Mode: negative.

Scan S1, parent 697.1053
59.0138 11 C2H3O2-
61.9883 19
63.0240 14 C5H3-
65.0033 11 C4HO-
83.0140 10 C4H3O2-
107.0139 23
109.0296 5 C6H5O2-
125.0246 21 C6H5O3-
151.0038 56
153.0195 5 C7H5O4-
161.0245 4 C9H5O3-
165.0194 6 C8H5O4-
167.0354 5 C8H7O4-
169.0142 11 C7H5O5-
178.9987 100
181.0143 5 C8H5O5-
195.0299 7 C9H7O5-
243.0299 5 C13H7O5-
271.0255 4
347.0422 5 C16H11O9-
679.0925 5 C32H23O17- (H2O lost)
697.1053 23 precursor
Annotation: Tentative composition C32H25O18-. CE 27.5.

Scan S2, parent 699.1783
71.0139 12 C3H3O2-
72.9932 2
89.0245 2
96.9602 1
115.0039 29 C4H3O4-
123.0090 4
124.0169 2
125.0247 3
133.0145 100 C4H5O5-
134.0182 1
134.0377 1
135.0454 23 C8H7O2-
151.0038 3
168.0066 1
169.0145 5 C7H5O5-
179.0351 24 C9H7O4-
295.0463 5 C13H11O8-
403.1247 35 C17H23O11-
404.1279 1
Annotation: The ion is C30H35O19-. CE 27.5.

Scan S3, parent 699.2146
59.0138 55 C2H3O2-
71.0501 3
99.0454 9 C5H7O2-
99.0817 2
103.0038 6 C3H3O4-
107.0140 2
115.0402 3
117.0559 8 C5H9O3-
123.0090 5
124.0167 3
125.0246 14 C6H5O3-
133.0143 2
137.0610 8 C8H9O2-
143.0715 4
151.0041 3
161.0821 100 C7H13O4-
169.0144 21 C7H5O5-
203.0928 21 C9H15O5-
300.9980 3
313.0567 7 C13H13O9-
451.1250 45 C21H23O11-
452.1293 2
Annotation: Tentative composition C31H39O18-. CE 27.5.

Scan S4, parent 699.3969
59.0139 28 C2H3O2-
61.9884 13
71.0139 29 C3H3O2-
73.0296 14 C3H5O2-
83.0139 3
85.0295 19 C4H5O2-
87.0088 3
89.0244 4 C3H5O3-
95.0140 4 C5H3O2-
99.0091 3
101.0245 24 C4H5O3-
113.0245 12 C5H5O3-
125.0248 3
143.0349 2
161.0456 10 C6H9O5-
169.0145 4
171.1026 4 C9H15O3-
209.1188 11 C12H17O3-
227.1295 3
493.3176 8 C28H45O7-
639.3756 100 C34H55O11- (C2H4O2 lost)
640.3782 12
Annotation: The ion is C36H59O13-. CE 27.5.

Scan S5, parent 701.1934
59.0138 54 C2H3O2-
71.0503 4 C4H7O-
99.0452 11 C5H7O2-
99.0816 4
103.0039 5 C3H3O4-
115.0402 4
117.0558 8 C5H9O3-
123.0091 7
124.0167 10 C6H4O3-•
125.0246 17 C6H5O3-
139.0403 2
143.0714 5 C7H11O3-
151.0041 4
161.0820 100 C7H13O4-
168.0066 4
169.0144 21 C7H5O5-
183.0296 3
203.0928 20 C9H15O5-
301.0009 4
313.0574 4 C13H13O9-
453.1041 61 C20H21O12-
454.1076 3
Annotation: The ion is C30H37O19-. CE 27.5.

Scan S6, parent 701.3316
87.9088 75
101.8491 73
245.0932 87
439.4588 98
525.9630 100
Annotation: No annotation. CE 27.5.

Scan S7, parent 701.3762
57.0344 2
59.0139 66 C2H3O2-
69.0818 5
71.0139 24 C3H3O2-
83.0140 2
83.0503 12 C5H7O-
85.0297 7 C4H5O2-
89.0245 26 C3H5O3-
101.0246 17 C4H5O3-
113.0248 9 C5H5O3-
115.0766 2
119.0353 12 C4H7O4-
159.1029 11 C8H15O3-
161.0459 2
179.0561 9 C6H11O6-
301.1814 3
319.1910 5 C19H27O4-
461.2902 5 C27H41O6-
479.3026 7 C27H43O7-
623.3408 3
641.3552 100 C33H53O12- (C2H4O2 lost)
642.3568 5
Annotation: The ion is C35H57O14-. Likely class: Steroids and steroid derivatives. CE 27.5.

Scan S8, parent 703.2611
59.0138 3 C2H3O2-
61.9883 3
95.0137 4 C5H3O2-
107.0138 8
111.0087 3 C5H3O3-
123.0090 12
124.0168 16 C6H4O3-•
125.0246 49 C6H5O3-
136.9890 3
139.0041 4
140.0115 4
151.0033 7
168.0060 13 C7H4O5-•
169.0144 53 C7H5O5-
207.1033 3 C12H15O3-
209.1186 5 C12H17O3-
255.1336 3
318.2893 2
477.6748 3
533.2405 3 C28H37O10-
551.2521 17 C28H39O11-
703.2612 100 precursor
Annotation: C35H43O15-; most likely C35H44O15 as [M-H]-. No structure assigned. Likely class: Prenol lipids. CE 27.5.

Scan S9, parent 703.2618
59.0139 2
61.9883 2
69.0345 2
71.0140 2 C3H3O2-
79.0192 2
85.0296 1
97.0295 2
107.0140 9
111.0089 2
123.0090 13
124.0167 15 C6H4O3-•
125.0246 44 C6H5O3-
136.9881 1
139.0040 4
140.0118 5 C6H4O4-•
141.0188 2 C6H5O4-
151.0039 9
168.0064 10 C7H4O5-•
169.0144 48 C7H5O5-
313.0572 2 C13H13O9-
551.2502 22 C28H39O11-
703.2612 100 precursor
Annotation: C35H43O15-; most likely C35H44O15 as [M-H]-. No structure assigned. CE 27.5.

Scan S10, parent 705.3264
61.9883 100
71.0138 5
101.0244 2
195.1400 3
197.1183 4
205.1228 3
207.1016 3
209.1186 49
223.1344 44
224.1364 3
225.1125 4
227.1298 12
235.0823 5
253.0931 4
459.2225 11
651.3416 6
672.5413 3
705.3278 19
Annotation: No annotation. CE 27.5.

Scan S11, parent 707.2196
125.0246 76 C6H5O3-
169.0141 11 C7H5O5-
175.0403 13 C10H7O3-
199.0392 11
210.0321 9
217.0504 9 C12H9O4-
239.0717 26 C15H11O3-
257.0819 11 C15H13O4-
267.0294 13
268.0385 11 C15H8O5-•
283.0253 14
284.0320 13 C15H8O6-•
285.0404 38 C15H9O6-
347.0919 18 C21H15O5-
355.1180 9 C20H19O6-
365.1030 100 C21H17O6-
383.1135 23 C21H19O7-
447.0929 50 C21H19O11-
448.1012 22 C21H20O11-•
527.1564 40 C27H27O11-
545.1662 37 C27H29O12-
609.1437 10
Annotation: C33H39O17-; most likely C33H40O17 as [M-H]-. No structure assigned. CE 27.5.

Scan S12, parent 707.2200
57.0345 9 C3H5O-
125.0246 73 C6H5O3-
175.0401 12 C10H7O3-
199.0401 10 C12H7O3-
210.0320 9
211.0398 11 C13H7O3-
227.0354 8 C13H7O4-
239.0713 30 C15H11O3-
257.0819 15 C15H13O4-
267.0301 17
268.0375 12 C15H8O5-•
283.0252 15
284.0324 11 C15H8O6-•
285.0406 42 C15H9O6-
347.0920 19 C21H15O5-
355.1186 15 C20H19O6-
365.1030 100 C21H17O6-
383.1140 31 C21H19O7-
447.0930 53 C21H19O11-
448.1004 22 C21H20O11-•
527.1553 39 C27H27O11-
545.1664 39 C27H29O12-
Annotation: C33H39O17-; most likely C33H40O17 as [M-H]-. No structure assigned. CE 27.5.

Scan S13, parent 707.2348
59.0138 10 C2H3O2-
95.0140 11 C5H3O2-
96.9602 11
107.0141 8
123.0091 40
124.0170 25 C6H4O3-•
125.0247 31 C6H5O3-
137.0249 9 C7H5O3-
139.0043 11
140.0118 10 C6H4O4-•
150.0327 12 C8H6O3-•
165.0559 8 C9H9O3-
166.9989 13
168.0066 16 C7H4O5-•
169.0146 39 C7H5O5-
183.0300 17 C8H7O5-
209.1183 10 C12H17O3-
337.1121 15
510.1534 31 C27H26O10-•
565.1719 8 C30H29O11-
689.2242 12 C37H37O13- (H2O lost)
707.2357 100 precursor
Annotation: C37H39O14-; most likely C37H40O14 as [M-H]-. No structure assigned. CE 27.5.

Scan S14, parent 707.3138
59.0138 100 C2H3O2-
71.0139 8 C3H3O2-
73.0295 4
83.0141 2
85.0296 5 C4H5O2-
89.0246 1
95.0142 1
99.0092 1
101.0246 10 C4H5O3-
113.0247 4
153.0927 2
159.0307 1
161.0457 5 C6H9O5-
235.1188 19 C10H19O6-
277.1292 9 C12H21O7-
301.0004 2
385.1883 1
Annotation: Tentative composition C32H51O17-. CE 27.5.

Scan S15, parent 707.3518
59.0139 41 C2H3O2-
61.9884 12
71.0139 50 C3H3O2-
83.0503 5 C5H7O-
89.0245 5 C3H5O3-
101.0244 8 C4H5O3-
125.0245 9 C6H5O3-
163.1130 7 C11H15O-
169.0141 7 C7H5O5-
171.1029 30 C9H15O3-
201.1133 25 C10H17O4-
207.1026 15 C12H15O3-
209.1185 56 C12H17O3-
225.1136 16 C12H17O4-
227.1294 8 C12H19O4-
253.0933 8 C9H17O8-
309.2069 5 C18H29O4-
485.3277 100 C30H45O5-
486.3308 7
503.3385 9 C30H47O6-
689.3372 7 C33H53O15- (H2O lost)
707.3424 12 precursor
Annotation: The ion is C33H55O16-. CE 27.5.

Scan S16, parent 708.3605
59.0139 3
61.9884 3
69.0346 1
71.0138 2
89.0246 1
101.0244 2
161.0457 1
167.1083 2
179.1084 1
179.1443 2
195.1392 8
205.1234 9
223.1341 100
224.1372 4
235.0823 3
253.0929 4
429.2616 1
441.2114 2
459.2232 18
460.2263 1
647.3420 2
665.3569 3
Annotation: Unknown. CE 27.5.

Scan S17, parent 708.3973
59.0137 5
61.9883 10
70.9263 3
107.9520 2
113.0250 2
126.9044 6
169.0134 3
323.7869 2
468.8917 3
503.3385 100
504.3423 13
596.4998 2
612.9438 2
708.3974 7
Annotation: No annotation. CE 27.5.

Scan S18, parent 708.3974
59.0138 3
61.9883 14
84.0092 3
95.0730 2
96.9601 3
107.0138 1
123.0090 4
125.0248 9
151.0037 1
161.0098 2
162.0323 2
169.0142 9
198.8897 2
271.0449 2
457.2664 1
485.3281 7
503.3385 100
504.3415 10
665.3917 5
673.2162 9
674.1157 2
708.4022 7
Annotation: No annotation. CE 27.5.

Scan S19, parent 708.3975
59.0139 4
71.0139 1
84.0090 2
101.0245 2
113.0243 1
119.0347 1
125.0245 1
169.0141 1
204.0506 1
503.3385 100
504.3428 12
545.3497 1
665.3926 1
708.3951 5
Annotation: Not annotated. CE 27.5.

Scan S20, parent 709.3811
59.0139 8 C2H3O2-
71.0139 3
71.0502 4
89.0243 2
377.2854 6 C27H37O-
379.3023 6 C27H39O-
381.2792 2
395.2953 8 C27H39O2-
397.3102 4 C27H41O2-
421.2740 4 C28H37O3-
423.2906 11 C28H39O3-
439.2854 6 C28H39O4-
441.3008 2
483.3127 2
499.3098 5
517.3175 100 C30H45O7-
518.3202 6
547.3282 57 C31H47O8-
548.3317 5
559.3287 6 C32H47O8-
603.3536 6 C34H51O9-
709.3799 12 precursor
Annotation: C37H57O13-; most likely C37H58O13 as [M-H]-. No structure assigned. CE 27.5.

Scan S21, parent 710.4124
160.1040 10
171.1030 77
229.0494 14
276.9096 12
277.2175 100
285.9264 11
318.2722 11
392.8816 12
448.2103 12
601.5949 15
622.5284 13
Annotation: Not annotated. CE 27.5.

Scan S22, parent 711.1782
59.0139 1
71.0139 11 C3H3O2-
72.9932 2
89.0245 2
115.0038 28 C4H3O4-
123.0090 4
124.0169 3
125.0248 3
133.0144 100 C4H5O5-
134.0180 1
134.0375 1
135.0454 24 C8H7O2-
151.0040 3
169.0142 5 C7H5O5-
179.0351 24 C9H7O4-
295.0456 5 C13H11O8-
415.1249 33 C18H23O11-
416.1275 2
Annotation: Tentative composition C31H35O19-. CE 27.5.

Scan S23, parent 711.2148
59.0138 100 C2H3O2-
71.0138 8 C3H3O2-
73.0295 4
83.0141 2
85.0296 5 C4H5O2-
99.0094 1
101.0245 9 C4H5O3-
113.0246 4 C5H5O3-
159.0304 1
161.0457 5 C6H9O5-
269.1032 12 C13H17O6-
311.1140 5 C15H19O7-
Annotation: C32H39O18-; most likely C31H38O16 as [M+HCOO]-. No structure assigned. CE 27.5.

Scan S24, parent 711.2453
105.0347 3
117.0347 3
132.0219 3
133.0297 16 C8H5O2-
134.0376 86 C8H6O2-•
135.0458 10 C8H7O2-
137.0246 5 C7H5O3-
149.0610 13 C9H9O2-
160.0167 10
161.0247 9 C9H5O3-
161.0607 2
175.0403 15 C10H7O3-
178.0273 26 C9H6O4-•
179.0352 7 C9H7O4-
193.0508 93 C10H9O4-
194.0540 3
311.0931 2
326.1162 4
487.1402 8 C28H23O8-
502.1637 7
517.1871 100 C30H29O8-
518.1909 9
Annotation: The ion is C40H39O12-. Likely class: 2-arylbenzofuran flavonoids. CE 27.5.

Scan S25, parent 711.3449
57.0345 1
59.0139 100 C2H3O2-
71.0139 8 C3H3O2-
73.0295 4 C3H5O2-
83.0141 2
85.0295 5 C4H5O2-
89.0248 1
99.0089 1
101.0245 11 C4H5O3-
113.0247 4 C5H5O3-
161.0461 4 C6H9O5-
163.0408 2
169.0148 1
235.1189 20 C10H19O6-
277.1296 9 C12H21O7-
300.9994 2
389.2192 1
Annotation: The ion is best explained as C32H55O17-. CE 27.5.

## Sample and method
Source given for the study: Stachyurus yunnanensis
Acquired on: Q Exactive
Data set: Reference metabolome of Stachyurus yunnanensis, several tissues, redundant spectra removed
